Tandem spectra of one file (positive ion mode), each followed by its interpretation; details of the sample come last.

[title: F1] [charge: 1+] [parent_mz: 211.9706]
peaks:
• 104.0494	10 (C7H6N+)
• 105.0572	6 (C7H7N+•)
• 122.0599	3
• 156.9647	1
• 183.9756	33 (C7H7BrN+ loss of CO)
• 211.9705	100 (precursor)
$$$$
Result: The ion is C8H7BrNO+.

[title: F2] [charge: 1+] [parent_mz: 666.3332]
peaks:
• 55.0545	3
• 83.0491	6 (C5H7O+)
• 111.0441	15 (C6H7O2+)
• 127.0754	4 (C7H11O2+)
• 129.0547	3
• 155.0704	87 (C8H11O3+)
• 173.0809	20 (C8H13O4+)
• 217.1071	20 (C10H17O5+)
• 389.1807	2
• 433.2070	3
• 605.2797	7 (C28H45O14+ loss of C2H7NO)
• 649.3066	100 (C30H49O15+ loss of NH3)
• 666.3330	71 (precursor)
$$$$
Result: Ion C30H52NO15+, likely [M+NH4]+ of C30H48O15; structure open.
Ranked candidates for C30H48O15 [M+NH4]+: O=C1CCCCC(=O)OCCOCCOC(=O)CCCCC(=O)OCCOCCOC(=O)CCCCC(=O)OCCOCCO1 (in silico): 0.21; none of these: 0.79

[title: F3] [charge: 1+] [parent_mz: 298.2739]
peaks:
• 60.0446	7 (C2H6NO+)
• 67.0543	3 (C5H7+)
• 69.0700	5 (C5H9+)
• 72.0444	3
• 81.0699	5 (C6H9+)
• 83.0855	4 (C6H11+)
• 95.0856	5 (C7H11+)
• 97.1012	3 (C7H13+)
• 109.1013	2 (C8H13+)
• 268.2635	8 (C17H34NO+ loss of CH2O)
• 280.2635	10 (C18H34NO+ loss of H2O)
• 298.2741	100 (precursor)
$$$$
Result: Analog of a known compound (CCCCCCCCCCCCCC(=O)CN); mass difference +56.0262, +C3H4O. Ion C18H36NO2+, neutral C18H35NO2. The scaffold is a hypothesis.

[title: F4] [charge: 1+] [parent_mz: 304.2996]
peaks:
• 58.0653	9 (C3H8N+)
• 60.0446	2
• 91.0542	27 (C7H7+)
• 212.2372	12 (C14H30N+ loss of C7H8)
• 286.3011	3
• 304.2997	100 (precursor)
$$$$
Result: [M]+ of C21H38N: Benzododecinium, CCCCCCCCCCCC[N+](C)(C)Cc1ccccc1, or an isomer much like it.
Ranked candidates for C21H38N [M]+: Benzododecinium, CCCCCCCCCCCC[N+](C)(C)Cc1ccccc1: 0.97; none of these: 0.03

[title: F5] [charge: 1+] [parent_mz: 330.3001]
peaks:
• 60.0446	6 (C2H6NO+)
• 72.0445	3
• 74.0601	100 (C3H8NO+)
• 312.2895	3
• 330.3011	40 (precursor)
$$$$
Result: The ion is C19H40NO3+.

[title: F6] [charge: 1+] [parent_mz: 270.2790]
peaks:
• 56.0497	14 (C3H6N+)
• 67.0543	1 (C5H7+)
• 70.0652	3 (C4H8N+)
• 81.0699	1 (C6H9+)
• 95.0855	2 (C7H11+)
• 252.2684	2 (C17H34N+ loss of H2O)
• 270.2793	100 (precursor)
$$$$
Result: The ion is C17H36NO+.

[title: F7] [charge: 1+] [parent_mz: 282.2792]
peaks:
• 57.0702	2 (C4H9+)
• 67.0543	1 (C5H7+)
• 69.0700	2 (C5H9+)
• 71.0856	2 (C5H11+)
• 81.0700	2 (C6H9+)
• 83.0856	2 (C6H11+)
• 86.0601	6 (C4H8NO+)
• 95.0856	3 (C7H11+)
• 109.1013	1 (C8H13+)
• 254.2844	7 (C17H36N+ loss of CO)
• 264.2687	3 (C18H34N+ loss of H2O)
• 282.2793	100 (precursor)
$$$$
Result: The ion is C18H36NO+.

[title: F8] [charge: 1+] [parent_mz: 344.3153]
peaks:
• 56.0497	2
• 60.0445	49 (C2H6NO+)
• 81.0698	2
• 83.0855	2
• 88.0756	42 (C4H10NO+)
• 95.0854	2 (C7H11+)
• 252.2680	2
• 264.2680	2 (C18H34N+ loss of C2H8O3)
• 270.2790	3 (C17H36NO+ loss of C3H6O2)
• 282.2787	22 (C18H36NO+ loss of C2H6O2)
• 300.2892	41 (C18H38NO2+ loss of C2H4O)
• 326.3048	4 (C20H40NO2+ loss of H2O)
• 344.3153	100 (precursor)
$$$$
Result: The ion is C20H42NO3+.
Ranked candidates for C20H41NO3 [M+H]+: 4-(hydroxymethyl)-2-methyl-6-tetradecyl-1,3-oxazinan-5-ol, CCCCCCCCCCCCCCC1OC(C)NC(CO)C1O: 0.39; none of these: 0.61
